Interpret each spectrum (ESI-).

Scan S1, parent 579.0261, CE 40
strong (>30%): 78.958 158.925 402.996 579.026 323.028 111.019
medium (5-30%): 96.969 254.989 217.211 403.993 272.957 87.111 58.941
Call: [M-H]-, C15H22N2O18P2, O=C(O)C1OC(OP(=O)(O)OP(=O)(O)OCC2OC(n3ccc(=O)[nH]c3=O)C(O)C2O)C(O)C(O)C1O, Uridine 5'-diphosphoglucuronic acid [level 2] Regioisomers cannot be ruled out by MS2. Observed at 3.4 min.
Peak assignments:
78.958 = O3P-
96.969 = H2O4P-
111.019 = C4H3N2O2-
254.989 = C6H8O9P-
323.028 = C7H17O10P2-
579.026 = precursor

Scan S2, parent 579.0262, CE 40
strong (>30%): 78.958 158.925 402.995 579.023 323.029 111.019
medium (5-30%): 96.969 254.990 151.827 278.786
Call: [M-H]-, C15H22N2O18P2, O=P(O)(OC1OC(C(=O)O)C(O)C(O)C1O)OP(=O)(O)OCC1OC(n2ccc(=O)[nH]c2=O)C(O)C1O, Uridine 5'-diphosphoglucuronic acid [level 2] No standard was run, so an isomer is possible. Observed at 3.5 min.
Peak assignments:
78.958 = O3P-
96.969 = H2O4P-
111.019 = C4H3N2O2-
254.990 = C6H8O9P-
323.029 = C7H17O10P2-
402.995 = C14H13O10P2-
579.023 = precursor

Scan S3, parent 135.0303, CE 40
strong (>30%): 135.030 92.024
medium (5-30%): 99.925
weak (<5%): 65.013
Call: Composition C5H3N4O-; not identified further. Observed at 3.5 min.
Peak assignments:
65.013 = C3HN2-
92.024 = C4H2N3-
135.030 = precursor

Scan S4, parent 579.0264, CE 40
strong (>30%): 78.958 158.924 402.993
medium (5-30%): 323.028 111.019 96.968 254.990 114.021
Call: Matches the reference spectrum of Uridine 5'-diphosphoglucuronic acid. Formula C15H22N2O18P2, ion [M-H]-, structure O=C(O)C1OC(OP(=O)(O)OP(=O)(O)OCC2OC(n3ccc(=O)[nH]c3=O)C(O)C2O)C(O)C(O)C1O. Regioisomers cannot be ruled out by MS2. Observed at 3.5 min.
Peak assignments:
78.958 = O3P-
96.968 = H2O4P-
111.019 = C4H3N2O2-
323.028 = C7H17O10P2-
402.993 = C9H13N2O12P2-

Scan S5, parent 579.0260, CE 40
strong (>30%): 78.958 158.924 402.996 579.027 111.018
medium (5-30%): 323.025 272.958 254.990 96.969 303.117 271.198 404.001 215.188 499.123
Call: Level 2: Uridine 5'-diphosphoglucuronic acid | C15H22N2O18P2 | [M-H]- | O=C(O)C1OC(OP(=O)(O)OP(=O)(O)OCC2OC(n3ccc(=O)[nH]c3=O)C(O)C2O)C(O)C(O)C1O Regioisomers cannot be ruled out by MS2. (Pyrimidine nucleotides). Observed at 3.6 min.
Peak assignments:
78.958 = O3P-
96.969 = H2O4P-
111.018 = C4H3N2O2-
254.990 = C6H8O9P-
579.027 = precursor

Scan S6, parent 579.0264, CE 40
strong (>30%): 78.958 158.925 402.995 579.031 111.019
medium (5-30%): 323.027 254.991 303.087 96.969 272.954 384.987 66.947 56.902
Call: Neutral formula C15H22N2O18P2 ([M-H]-); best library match Uridine 5'-diphosphoglucuronic acid, SMILES O=C(O)C1OC(OP(=O)(O)OP(=O)(O)OCC2OC(n3ccc(=O)[nH]c3=O)C(O)C2O)C(O)C(O)C1O. Isomers are not excluded. Class: Pyrimidine nucleotides. Observed at 3.6 min.
Peak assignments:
78.958 = O3P-
96.969 = H2O4P-
111.019 = C4H3N2O2-
402.995 = C14H13O10P2-

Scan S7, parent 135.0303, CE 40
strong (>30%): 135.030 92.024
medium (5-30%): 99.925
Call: Composition C5H3N4O-; not identified further. Observed at 3.7 min.
Peak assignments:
92.024 = C4H2N3-
135.030 = precursor

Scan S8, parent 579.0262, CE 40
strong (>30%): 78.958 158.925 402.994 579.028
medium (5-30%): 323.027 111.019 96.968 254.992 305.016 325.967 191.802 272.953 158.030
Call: [M-H]-, C15H22N2O18P2, C(=O)(O)C1OC(OP(=O)(O)OP(=O)(O)OCC2OC(n3ccc(=O)[nH]c3=O)C(O)C2O)C(O)C(O)C1O, Uridine 5'-diphosphoglucuronic acid [level 2] Regioisomers cannot be ruled out by MS2. Compound class: Pyrimidine nucleotides. Observed at 3.7 min.
Peak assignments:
78.958 = O3P-
96.968 = H2O4P-
111.019 = C4H3N2O2-
305.016 = C9H10N2O8P-
402.994 = C14H13O10P2-
579.028 = precursor

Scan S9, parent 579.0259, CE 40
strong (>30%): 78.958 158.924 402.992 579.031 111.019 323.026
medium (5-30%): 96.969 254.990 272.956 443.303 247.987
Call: [M-H]-, C15H22N2O18P2, O=C(O)C1OC(OP(=O)(O)OP(=O)(O)OCC2OC(n3ccc(=O)[nH]c3=O)C(O)C2O)C(O)C(O)C1O, Uridine 5'-diphosphoglucuronic acid [level 2] Regioisomers cannot be ruled out by MS2. Observed at 3.9 min.
Peak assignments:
78.958 = O3P-
96.969 = H2O4P-
111.019 = C4H3N2O2-
254.990 = C6H8O9P-
323.026 = C9H12N2O9P-
402.992 = C9H13N2O12P2-

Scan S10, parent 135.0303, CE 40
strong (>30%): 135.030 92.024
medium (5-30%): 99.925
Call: Composition C5H3N4O-; not identified further. Observed at 3.9 min.
Peak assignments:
92.024 = C4H2N3-
135.030 = precursor

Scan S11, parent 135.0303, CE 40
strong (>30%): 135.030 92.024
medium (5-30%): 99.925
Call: Composition C5H3N4O-; not identified further. Observed at 3.9 min.
Peak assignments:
92.024 = C4H2N3-
135.030 = precursor

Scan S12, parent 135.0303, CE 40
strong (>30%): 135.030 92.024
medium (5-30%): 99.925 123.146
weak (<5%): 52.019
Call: Composition C5H3N4O-; not identified further. Observed at 4.0 min.
Peak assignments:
52.019 = C3H2N-
92.024 = C4H2N3-
135.030 = precursor

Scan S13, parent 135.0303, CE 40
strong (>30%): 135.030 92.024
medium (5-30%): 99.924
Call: Composition C5H3N4O-; not identified further. Observed at 4.1 min.
Peak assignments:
92.024 = C4H2N3-
135.030 = precursor

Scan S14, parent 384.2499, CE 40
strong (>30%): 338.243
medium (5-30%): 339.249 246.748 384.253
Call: Composition C19H34N3O5-; not identified further. Observed at 4.1 min.
Peak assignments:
338.243 = C18H32N3O3-

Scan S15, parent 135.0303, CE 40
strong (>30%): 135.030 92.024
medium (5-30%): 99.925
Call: Composition C5H3N4O-; not identified further. Observed at 4.1 min.
Peak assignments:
92.024 = C4H2N3-
135.030 = precursor

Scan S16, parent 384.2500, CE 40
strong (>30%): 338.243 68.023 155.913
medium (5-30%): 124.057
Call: Composition C19H34N3O5-; not identified further. Observed at 4.3 min.
Peak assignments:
338.243 = C18H32N3O3-

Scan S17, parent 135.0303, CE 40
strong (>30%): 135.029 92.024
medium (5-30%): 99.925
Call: Composition C5H3N4O-; not identified further. Observed at 4.3 min.
Peak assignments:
92.024 = C4H2N3-
135.029 = precursor

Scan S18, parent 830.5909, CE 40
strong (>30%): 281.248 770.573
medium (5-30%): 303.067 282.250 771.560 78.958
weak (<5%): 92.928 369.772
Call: Likely formula C44H84NO8P ([M+HCOO]-, ion C45H85NO10P-). Class: Glycerophospholipids. Observed at 6.1 min.
Peak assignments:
78.958 = O3P-
281.248 = C18H33O2-

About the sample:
Organism or sample type: Homo sapiens
Acquired on: Thermo Orbitrap Exploris 120
Method: negative ion mode, C18
Material: whole blood
Run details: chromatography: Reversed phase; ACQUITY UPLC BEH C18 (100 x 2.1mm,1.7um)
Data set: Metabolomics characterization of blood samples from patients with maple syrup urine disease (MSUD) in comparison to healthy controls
